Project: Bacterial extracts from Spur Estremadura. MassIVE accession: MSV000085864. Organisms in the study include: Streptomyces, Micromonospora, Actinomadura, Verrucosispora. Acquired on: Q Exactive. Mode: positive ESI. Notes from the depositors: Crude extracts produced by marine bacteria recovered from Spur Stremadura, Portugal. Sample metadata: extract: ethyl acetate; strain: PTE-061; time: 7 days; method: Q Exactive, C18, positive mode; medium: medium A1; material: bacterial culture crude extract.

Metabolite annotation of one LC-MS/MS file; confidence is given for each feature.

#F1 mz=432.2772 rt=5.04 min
(414.2646,1.00) C25H36NO4+
(182.0812,0.40) C9H12NO3+
(212.0913,0.13) C10H14NO4+
(85.0652,0.13) C5H9O+
(224.0922,0.11) C11H14NO4+
(95.0860,0.11) C7H11+
(89.0602,0.11)
(252.1227,0.09) C13H18NO4+
(198.0763,0.09) C9H12NO4+
(330.2054,0.08) C20H28NO3+
(107.0855,0.08) C8H11+
(119.0856,0.07) C9H11+
(168.0652,0.07) C8H10NO3+
(133.1008,0.07) C10H13+
(306.0789,0.06)
(306.1120,0.06)
(133.0858,0.05)
(414.2135,0.05)
(175.1476,0.05) C13H19+
(239.1144,0.05)
(396.2539,0.05) C25H34NO3+
(238.1071,0.05) C12H16NO4+
Annotation: C25H38NO5+; most likely C25H37NO5 as [M+H]+. No structure assigned. Likely class: Prenol lipids. Estimated probability 0.95.

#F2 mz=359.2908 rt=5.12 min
(323.2690,1.00) C19H35N2O2+
(341.2794,0.80) C19H37N2O3+
(114.0916,0.59) C6H12NO+
(229.1909,0.43) C12H25N2O2+
(96.0812,0.36) C6H10N+
(243.2065,0.36) C13H27N2O2+
(212.1643,0.28) C12H22NO2+
(226.1799,0.24) C13H24NO2+
(211.1805,0.14) C12H23N2O+
(225.1957,0.12) C13H25N2O+
(359.2918,0.08) C19H39N2O4+ precursor
(194.1546,0.07) C12H20NO+
(208.1698,0.07)
(79.0548,0.06) C6H7+
(130.1226,0.06) C7H16NO+
(95.0861,0.05) C7H11+
(116.1073,0.05) C6H14NO+
(131.1178,0.04) C6H15N2O+
(154.1226,0.04) C9H16NO+
(81.0704,0.04) C6H9+
(140.1069,0.03)
(97.0653,0.03)
Annotation: C19H39N2O4+; most likely C19H38N2O4 as [M+H]+. No structure assigned. Estimated probability 0.97.

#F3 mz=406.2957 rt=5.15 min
(335.2368,1.00) C24H31O+
(353.2466,0.53) C24H33O2+
(160.0756,0.42) C10H10NO+
(370.2739,0.39) C24H36NO2+
(317.2270,0.37) C24H29+
(352.2627,0.25) C24H34NO+
(388.2843,0.22) C24H38NO3+
(253.1583,0.19)
(235.1475,0.17)
(227.1428,0.15)
(209.1324,0.14) C16H17+
(307.2421,0.13) C23H31+
(199.1478,0.10) C15H19+
(243.1377,0.09)
(371.2589,0.09) C24H35O3+
(100.0760,0.09) C5H10NO+
(225.1636,0.08)
(197.1321,0.08) C15H17+
(223.1476,0.05) C17H19+
(406.2982,0.05) C24H40NO4+ precursor
(107.0859,0.03)
(211.1473,0.03)
Annotation: Ion formula C24H40NO4+; adduct and structure open. Likely class: Steroids and steroid derivatives. Estimated probability 0.99.

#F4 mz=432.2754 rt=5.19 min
(414.2636,1.00) C25H36NO4+
(432.2740,0.53) C25H38NO5+ precursor
(182.0811,0.32) C9H12NO3+
(212.0916,0.14) C10H14NO4+
(224.0915,0.12) C11H14NO4+
(95.0860,0.12) C7H11+
(198.0758,0.11) C9H12NO4+
(85.0643,0.10) C5H9O+
(252.1228,0.07) C13H18NO4+
(330.2073,0.07) C20H28NO3+
(396.2542,0.07) C25H34NO3+
(183.0889,0.06)
(222.1125,0.06) C12H16NO3+
(239.1149,0.05)
(348.2160,0.04) C20H30NO4+
(168.0651,0.04) C8H10NO3+
(107.0858,0.04) C8H11+
(133.1011,0.04) C10H13+
(119.0856,0.04) C9H11+
(175.1478,0.04) C13H19+
(147.1167,0.03)
(109.1003,0.03)
Annotation: C25H38NO5+; most likely C25H37NO5 as [M+H]+. No structure assigned. Likely class: Prenol lipids. Estimated probability 0.96.

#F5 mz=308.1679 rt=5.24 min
(244.1693,1.00) C16H22NO+
(201.1272,0.26) C14H17O+
(108.0481,0.24) C3H10NOS+
(308.1677,0.07) C17H26NO2S+ precursor
(152.1068,0.05) C9H14NO+
(183.1169,0.04) C14H15+
(290.1567,0.04)
(105.0701,0.03)
(119.0491,0.03)
(90.0376,0.03)
(157.1009,0.03)
(86.0605,0.02)
(155.0854,0.01)
(226.1587,0.01)
Annotation: Ion formula C17H26NO2S+; adduct and structure open. Estimated probability 0.94.

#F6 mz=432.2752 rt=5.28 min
(432.2741,1.00) C25H38NO5+ precursor
(182.0812,0.25) C9H12NO3+
(414.2637,0.17) C25H36NO4+
(212.0917,0.08) C10H14NO4+
(330.2055,0.05) C20H28NO3+
(168.0659,0.04) C8H10NO3+
(133.0863,0.04)
(348.2163,0.03) C20H30NO4+
(198.0765,0.03) C9H12NO4+
(89.0604,0.03)
(183.0889,0.03) C9H13NO3+•
(252.1234,0.03) C13H18NO4+
(262.1440,0.03) C15H20NO3+
(107.0859,0.02) C8H11+
(238.1064,0.02)
(415.2545,0.02)
(166.0230,0.02)
(95.0859,0.02) C7H11+
(344.2224,0.02) C21H30NO3+
(177.1121,0.02)
(184.0605,0.02) C8H10NO4+
(85.0654,0.02) C5H9O+
Annotation: Ion formula C25H38NO5+; adduct and structure open. Likely class: Prenol lipids. Estimated probability 0.97.

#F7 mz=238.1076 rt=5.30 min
(238.1073,1.00) C12H16NO4+ precursor
(196.0967,0.43) C10H14NO3+
(180.0654,0.11) C9H10NO3+
(205.0732,0.10) C11H11NO3+•
(223.0839,0.06) C11H13NO4+•
(181.0733,0.06) C9H11NO3+•
(162.0547,0.06) C9H8NO2+
(208.0602,0.04) C10H10NO4+
(176.0700,0.03) C10H10NO2+
(187.0626,0.03)
(190.0496,0.02) C10H8NO3+
(163.0622,0.02)
(177.0783,0.01)
(194.0813,0.01)
(152.0703,0.01)
(197.1293,0.01)
(173.9785,0.01)
(134.0599,0.01)
(195.0895,0.01)
(159.0680,0.01)
Annotation: Ion formula C12H16NO4+; adduct and structure open. Likely class: Quinolines and derivatives. Estimated probability 0.99.

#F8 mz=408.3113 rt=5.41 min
(354.2790,1.00) C24H36NO+
(337.2523,0.70) C24H33O+
(319.2418,0.38) C24H31+
(209.1324,0.23) C16H17+
(372.2893,0.21) C24H38NO2+
(227.1430,0.19)
(100.0761,0.15) C5H10NO+
(213.1636,0.14) C16H21+
(199.1480,0.12) C15H19+
(159.1167,0.09) C12H15+
(227.1784,0.09)
(211.1481,0.07) C16H19+
(225.1637,0.07)
(295.2419,0.05) C22H31+
(157.1012,0.05) C12H13+
(185.1322,0.05) C14H17+
(107.0859,0.05) C8H11+
(145.1013,0.05) C11H13+
(237.1638,0.04)
(171.1167,0.04) C13H15+
(183.1169,0.04) C14H15+
(241.1947,0.04)
Annotation: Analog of glycocholic acid (CC(CCC(=O)NCC(=O)O)C1CCC2C3C(O)CC4CC(O)CCC4(C)C3CC(O)C12C); mass difference -58.0055, -C2H2O2. (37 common, 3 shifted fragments) That gives C24H41NO4 ([M+H]+). The link is tentative.

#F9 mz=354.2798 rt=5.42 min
(354.2793,1.00) C24H36NO+ precursor
(337.2521,0.73) C24H33O+
(319.2419,0.41) C24H31+
(100.0761,0.28) C5H10NO+
(209.1325,0.24) C16H17+
(227.1431,0.21) C16H19O+
(213.1638,0.20) C16H21+
(159.1169,0.19) C12H15+
(199.1484,0.14) C15H19+
(290.2104,0.13)
(227.1789,0.13) C17H23+
(248.9009,0.11)
(83.0494,0.11) C5H7O+
(306.2030,0.10)
(93.0704,0.10) C7H9+
(185.1326,0.10) C14H17+
(211.1484,0.10) C16H19+
(241.1944,0.10) C18H25+
(107.0860,0.10) C8H11+
(171.1165,0.09) C13H15+
(143.0856,0.09) C11H11+
(119.0858,0.09) C9H11+
Annotation: Ion formula C24H36NO+; adduct and structure open. Likely class: Steroids and steroid derivatives. Estimated probability 0.92.

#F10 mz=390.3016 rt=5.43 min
(354.2791,1.00) C24H36NO+
(337.2526,0.73) C24H33O+
(319.2418,0.41) C24H31+
(209.1320,0.29) C16H17+
(100.0761,0.21) C5H10NO+
(227.1433,0.21)
(372.2914,0.19) C24H38NO2+
(213.1634,0.16) C16H21+
(199.1478,0.13) C15H19+
(159.1165,0.12) C12H15+
(227.1795,0.09) C17H23+
(145.1016,0.08) C11H13+
(131.0861,0.07) C10H11+
(171.1170,0.07) C13H15+
(119.0861,0.07) C9H11+
(225.1650,0.07)
(229.1600,0.07)
(90.9773,0.06)
(295.2430,0.06) C22H31+
(211.1480,0.06) C16H19+
(185.1330,0.06) C14H17+
(241.1957,0.06) C18H25+
Annotation: Level 3: related to the [M+H-H2O]+ ion of glycocholic acid, CC(CCC(=O)NCC(=O)O)C1CCC2C3C(O)CC4CC(O)CCC4(C)C3CC(O)C12C, with -C2H2O2 (-58.0055 Da). 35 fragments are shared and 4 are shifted. Ion formula C24H40NO3+.

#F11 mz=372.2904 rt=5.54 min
(354.2789,1.00) C24H36NO+
(337.2524,0.89) C24H33O+
(319.2417,0.44) C24H31+
(209.1320,0.30)
(100.0761,0.26) C5H10NO+
(227.1430,0.21) C16H19O+
(159.1167,0.18) C12H15+
(90.9771,0.17)
(372.2933,0.17) C24H38NO2+ precursor
(213.1634,0.16) C16H21+
(199.1476,0.15) C15H19+
(157.1013,0.11) C12H13+
(107.0855,0.11) C8H11+
(171.1172,0.11) C13H15+
(133.1012,0.10) C10H13+
(277.1944,0.10) C21H25+
(98.9845,0.09)
(241.1959,0.09) C18H25+
(211.1489,0.09) C16H19+
(227.1794,0.09) C17H23+
(336.2216,0.09)
(185.1327,0.09) C14H17+
Annotation: Ion formula C24H38NO2+; adduct and structure open. Likely class: Steroids and steroid derivatives. Estimated probability 1.00.

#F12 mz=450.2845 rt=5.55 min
(450.2845,1.00) C25H40NO6+ precursor
(182.0812,0.93) C9H12NO3+
(432.2742,0.67) C25H38NO5+
(290.1753,0.34) C17H24NO3+
(414.2623,0.31)
(348.2165,0.11) C20H30NO4+
(318.2068,0.11) C19H28NO3+
(208.0972,0.10) C11H14NO3+
(183.0892,0.10) C9H13NO3+•
(318.1702,0.09) C18H24NO4+
(168.0654,0.08) C8H10NO3+
(196.0966,0.08) C10H14NO3+
(306.1833,0.07)
(320.2224,0.07) C19H30NO3+
(95.0860,0.07) C7H11+
(224.1281,0.06) C12H18NO3+
(278.1751,0.06) C16H24NO3+
(236.1283,0.06) C13H18NO3+
(222.1118,0.06) C12H16NO3+
(121.1017,0.06) C9H13+
(396.2536,0.05) C25H34NO3+
(135.1167,0.05) C10H15+
Annotation: Ion formula C25H40NO6+; adduct and structure open. Likely class: Prenol lipids. Estimated probability 1.00.

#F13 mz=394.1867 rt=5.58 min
(182.0812,1.00) C9H12NO3+
(394.1864,0.30) C20H28NO7+ precursor
(264.1228,0.20) C14H18NO4+
(168.0655,0.11) C8H10NO3+
(252.1227,0.11) C13H18NO4+
(95.0496,0.09) C6H7O+
(376.1740,0.08)
(183.0889,0.08)
(282.1334,0.04) C14H20NO5+
(206.0813,0.04) C11H12NO3+
(334.1655,0.04)
(99.0442,0.04)
(236.1281,0.04)
(294.1325,0.04)
(210.0768,0.04)
(238.1072,0.03)
(109.0649,0.03)
(126.0911,0.03)
(221.1047,0.03)
(167.0577,0.03)
(85.0651,0.03)
(154.0859,0.02)
Annotation: Tentative composition C20H28NO7+. Estimated probability 0.64.

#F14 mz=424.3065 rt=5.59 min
(353.2470,1.00) C24H33O2+
(335.2364,0.49) C24H31O+
(371.2574,0.38) C24H35O3+
(271.1690,0.27)
(389.2680,0.25) C24H37O4+
(317.2260,0.21)
(245.1531,0.16)
(253.1585,0.16)
(235.1479,0.14)
(297.1838,0.08)
(227.1430,0.07) C16H19O+
(209.1327,0.06) C16H17+
(225.1631,0.06) C17H21+
(285.1840,0.05)
(311.2003,0.05) C21H27O2+
(199.1487,0.04) C15H19+
(95.0858,0.04) C7H11+
(157.1010,0.04)
(183.1167,0.03)
(197.1322,0.03)
(185.1327,0.03)
(307.2421,0.03)
Annotation: Ion formula C24H42NO5+; adduct and structure open. Estimated probability 1.00.

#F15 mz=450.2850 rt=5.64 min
(450.2846,1.00) C25H40NO6+ precursor
(182.0811,0.49) C9H12NO3+
(432.2741,0.48) C25H38NO5+
(414.2634,0.19) C25H36NO4+
(290.1747,0.09) C17H24NO3+
(318.2066,0.08) C19H28NO3+
(208.0966,0.07) C11H14NO3+
(183.0889,0.06) C9H13NO3+•
(318.1697,0.06) C18H24NO4+
(320.2214,0.06) C19H30NO3+
(168.0654,0.05) C8H10NO3+
(222.1123,0.04) C12H16NO3+
(135.1168,0.04) C10H15+
(280.1539,0.04) C15H22NO4+
(196.0966,0.04) C10H14NO3+
(224.1277,0.04) C12H18NO3+
(109.1014,0.03) C8H13+
(348.2166,0.03) C20H30NO4+
(113.0599,0.03) C6H9O2+
(330.2059,0.03) C20H28NO3+
(250.1432,0.03) C14H20NO3+
(236.1275,0.02) C13H18NO3+
Annotation: Ion formula C25H40NO6+; adduct and structure open. Likely class: Prenol lipids. Estimated probability 1.00.

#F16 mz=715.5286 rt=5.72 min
(201.1233,1.00) C9H17N2O3+
(84.0812,0.30) C5H10N+
(397.3047,0.18)
(319.2332,0.18) C14H31N4O4+
(102.0915,0.14) C5H12NO+
(100.0395,0.14) C4H6NO2+
(165.1022,0.11) C9H13N2O+
(499.0667,0.10)
(183.1133,0.10) C9H15N2O2+
(306.1671,0.09) C12H24N3O6+
(306.1948,0.08)
(401.2385,0.08) C18H33N4O6+
(306.2230,0.07) C22H28N+
(109.0651,0.06) C7H9O+
(597.4262,0.06)
(711.0302,0.05)
(138.0919,0.05) C8H12NO+
(227.9620,0.05)
(440.0315,0.05)
(289.0000,0.05)
(544.4688,0.05) C30H62N3O5+
(709.6326,0.04)
Annotation: C36H71N6O8+; most likely C36H70N6O8 as [M+H]+. No structure assigned. Likely class: Fatty Acyls. Estimated probability 0.94.
Structure candidates for C36H70N6O8 [M+H]+, most likely first: CC(C)CCCCCCCCCC(=O)N(O)CCCCCNC(=O)CCC(=O)N(O)CCCCCNC(=O)CCC(=O)N(O)CCCCCN (24%) | CCCCCCCCCCCCC(=O)N(O)CCCCCNC(=O)CCC(=O)N(O)CCCCCNC(=O)CCC(=O)N(O)CCCCCN (14%) | none of these (62%)

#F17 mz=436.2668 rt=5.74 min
(182.0812,1.00) C9H12NO3+
(149.0234,0.62) C8H5O3+
(418.2582,0.59) C24H36NO5+
(400.2485,0.55) C24H34NO4+
(290.1749,0.52) C17H24NO3+
(318.1702,0.28) C18H24NO4+
(85.1018,0.27) C6H13+
(208.0977,0.12) C11H14NO3+
(183.0897,0.11) C9H13NO3+•
(81.0707,0.10) C6H9+
(222.1127,0.09) C12H16NO3+
(355.2464,0.09)
(236.1286,0.08) C13H18NO3+
(156.1026,0.08) C8H14NO2+
(334.2024,0.08) C19H28NO4+
(107.0864,0.08) C8H11+
(145.1015,0.08) C11H13+
(168.0656,0.07) C8H10NO3+
(224.1284,0.07) C12H18NO3+
(382.2371,0.06) C24H32NO3+
(159.1175,0.06) C12H15+
(292.1917,0.06) C17H26NO3+
Annotation: C24H38NO6+; most likely C24H37NO6 as [M+H]+. No structure assigned. Likely class: Prenol lipids. Estimated probability 0.97.

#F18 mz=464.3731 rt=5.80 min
(149.0233,1.00) C8H5O3+
(85.1017,0.38) C6H13+
(446.2537,0.19)
(236.1275,0.15) C13H18NO3+
(278.1977,0.14)
(83.0495,0.11) C5H7O+
(182.0806,0.10) C9H12NO3+
(238.1073,0.10) C12H16NO4+
(127.1480,0.09) C9H19+
(428.2408,0.08)
(107.0857,0.06) C8H11+
(221.1312,0.06)
(206.0815,0.05) C11H12NO3+
(188.2188,0.05)
(103.0031,0.05) C3H3O4+
(113.9029,0.05)
Annotation: Ion formula C28H50NO4+; adduct and structure open. Likely class: Benzene and substituted derivatives. Estimated probability 0.94.
Structure candidates for C28H46O4 [M+NH4]+, most likely first: Didecyl phthalate, CCCCCCCCCCOC(=O)c1ccccc1C(=O)OCCCCCCCCCC (29%) | none of these (71%)

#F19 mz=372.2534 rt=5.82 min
(354.2427,1.00) C23H32NO2+
(277.1949,0.99) C21H25+
(159.1167,0.98) C12H15+
(171.1166,0.88) C13H15+
(107.0859,0.77) C8H11+
(197.1321,0.70) C15H17+
(185.1325,0.63) C14H17+
(157.1011,0.62) C12H13+
(253.1950,0.58) C19H25+
(156.1026,0.58) C8H14NO2+
(312.2318,0.53) C21H30NO+
(183.1168,0.50) C14H15+
(142.0863,0.46) C7H12NO2+
(184.1336,0.38) C10H18NO2+
(100.0760,0.36) C5H10NO+
(221.1317,0.35)
(169.1010,0.33) C13H13+
(166.1225,0.32) C10H16NO+
(109.1016,0.29) C8H13+
(175.1115,0.29) C12H15O+
(211.1482,0.29) C16H19+
(199.1479,0.28) C15H19+
Annotation: Ion formula C23H34NO3+; adduct and structure open. Estimated probability 0.99.

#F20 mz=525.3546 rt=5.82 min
(143.1179,1.00) C7H15N2O+
(250.1913,0.25) C14H24N3O+
(91.0547,0.14) C7H7+
(418.2811,0.12) C22H36N5O3+
(392.3018,0.12) C21H38N5O2+
(276.1706,0.10) C15H22N3O2+
(108.0811,0.10) C7H10N+
(311.2076,0.10) C15H27N4O3+
(117.1388,0.08) C6H17N2+
(285.2283,0.07) C14H29N4O2+
(525.3544,0.06) C29H45N6O3+ precursor
(100.1124,0.05) C6H14N+
(259.2493,0.04)
(126.0916,0.03)
(98.0970,0.02)
(306.1696,0.01)
(83.0860,0.01)
Annotation: C29H45N6O3+; most likely C29H44N6O3 as [M+H]+. No structure assigned. Likely class: Benzene and substituted derivatives. Estimated probability 0.98.
Structure candidates for C29H44N6O3 [M+H]+, most likely first: O=C(NCCCCCCNC(=O)NCc1ccccc1)NCCCCCCNC(=O)NCc1ccccc1 (in silico) (19%) | none of these (81%)

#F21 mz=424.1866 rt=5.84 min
(424.1863,1.00) C23H26N3O5+ precursor
(290.1284,0.49) C18H16N3O+
(406.1759,0.11) C23H24N3O4+
(274.1337,0.07) C18H16N3+
(272.1180,0.03) C18H14N3+
(332.1392,0.03) C20H18N3O2+
(353.2466,0.02)
(81.0341,0.02) C5H5O+
(388.1657,0.02)
(262.1337,0.02)
(304.1443,0.01)
(371.2568,0.01)
(99.0443,0.01)
(289.1209,0.01)
(370.1554,0.01)
(362.1495,0.01)
(358.1543,0.01)
(299.1419,0.01)
(344.1393,0.01)
(302.1284,0.01)
Annotation: Tentative composition C23H26N3O5+. Estimated probability 0.66.

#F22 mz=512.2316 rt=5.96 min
(182.0811,1.00) C9H12NO3+
(330.2059,0.63) C20H28NO3+
(412.2477,0.50) C25H34NO4+
(494.2202,0.21) C25H36NO7S+
(262.1436,0.10) C15H20NO3+
(83.0497,0.08) C5H7O+
(300.1595,0.06) C18H22NO3+
(394.2375,0.05)
(183.0889,0.04)
(151.1115,0.04) C10H15O+
(168.0654,0.04)
(430.2585,0.04)
(147.1166,0.04)
(288.1590,0.03)
(224.1276,0.03)
(154.0860,0.03)
(126.0915,0.03)
(208.0966,0.03)
(222.1121,0.03)
(236.1283,0.02)
(221.1042,0.02)
(184.0970,0.02)
Annotation: Tentative composition C25H38NO8S+. Estimated probability 0.73.

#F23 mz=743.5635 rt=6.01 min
(201.1233,1.00) C9H17N2O3+
(743.5632,0.62) C38H75N6O8+ precursor
(84.0813,0.31) C5H10N+
(319.2336,0.18) C14H31N4O4+
(102.0917,0.16) C5H12NO+
(100.0398,0.13) C4H6NO2+
(165.1020,0.12) C9H13N2O+
(401.2394,0.11) C18H33N4O6+
(425.3361,0.10)
(154.0862,0.10) C8H12NO2+
(183.1130,0.08) C9H15N2O2+
(138.0910,0.06) C8H12NO+
(137.1074,0.05) C8H13N2+
(326.3046,0.04) C20H40NO2+
(119.1184,0.04)
(140.0712,0.03)
(122.0967,0.03)
(168.1022,0.03)
(625.4513,0.02)
(112.0396,0.02)
(166.0862,0.02)
(184.0975,0.02)
Annotation: C38H75N6O8+; most likely C38H74N6O8 as [M+H]+. No structure assigned. Estimated probability 0.96.
Structure candidates for C38H74N6O8 [M+H]+, most likely first: CC(C)CCCCCCCCCCCC(=O)N(O)CCCCCNC(=O)CCC(=O)N(O)CCCCCNC(=O)CCC(=O)N(O)CCCCCN (30%) | none of these (70%)

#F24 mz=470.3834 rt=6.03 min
(381.3148,1.00) C27H41O+
(399.3252,0.62) C27H43O2+
(417.3356,0.29) C27H45O3+
(363.3040,0.21)
(109.1015,0.19) C8H13+
(145.1012,0.11) C11H13+
(253.1958,0.10) C19H25+
(159.1165,0.10) C12H15+
(255.2102,0.10) C19H27+
(127.1116,0.09) C8H15O+
(271.2055,0.06)
(227.1795,0.06) C17H23+
(213.1633,0.06) C16H21+
(173.1323,0.05) C13H17+
(281.2254,0.05)
(81.0702,0.05) C6H9+
(201.1641,0.05) C15H21+
(147.1166,0.05) C11H15+
(107.0860,0.04) C8H11+
(215.1805,0.04)
(161.1322,0.04)
(171.1164,0.04)
Annotation: C27H52NO5+; most likely C27H48O5 as [M+NH4]+. No structure assigned. Likely class: Steroids and steroid derivatives. Estimated probability 0.97.
Structure candidates for C27H48O5 [M+NH4]+, most likely first: 5beta-Bufol, CC(CCCC(C)(O)CO)C1CCC2C3C(O)CC4CC(O)CCC4(C)C3CC(O)C12C (14%) | 5b-Cholestane-3a,7a,12a,24,25-pentol, CC(CCC(O)C(C)(C)O)C1CCC2C3C(O)CC4CC(O)CCC4(C)C3CC(O)C12C (8%) | 5b-Cholestane-3a,7a,12a,23R,25-pentol, CC(CC(O)CC(C)(C)O)C1CCC2C3C(O)CC4CC(O)CCC4(C)C3CC(O)C12C (5%) | 5beta-cholestane-3alpha,7alpha,12alpha,24,26-pentol, CC(CO)C(O)CCC(C)C1CCC2C3C(O)CC4CC(O)CCC4(C)C3CC(O)C12C (4%) | none of these (69%)

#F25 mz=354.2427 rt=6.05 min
(277.1946,1.00) C21H25+
(221.1321,0.56) C17H17+
(107.0858,0.52) C8H11+
(209.1322,0.47) C16H17+
(197.1322,0.41) C15H17+
(171.1166,0.36) C13H15+
(195.1166,0.35) C15H15+
(235.1477,0.35) C18H19+
(223.1478,0.32) C17H19+
(183.1166,0.31) C14H15+
(157.1010,0.31) C12H13+
(207.1165,0.28) C16H15+
(169.1009,0.26) C13H13+
(119.0856,0.23) C9H11+
(142.1225,0.17) C8H16NO+
(79.0547,0.17) C6H7+
(124.1121,0.16) C8H14N+
(184.1330,0.15) C10H18NO2+
(156.1029,0.14) C8H14NO2+
(249.1634,0.13) C19H21+
(166.1224,0.13) C10H16NO+
(193.1008,0.12) C15H13+
Annotation: Ion formula C23H32NO2+; adduct and structure open. Estimated probability 1.00.
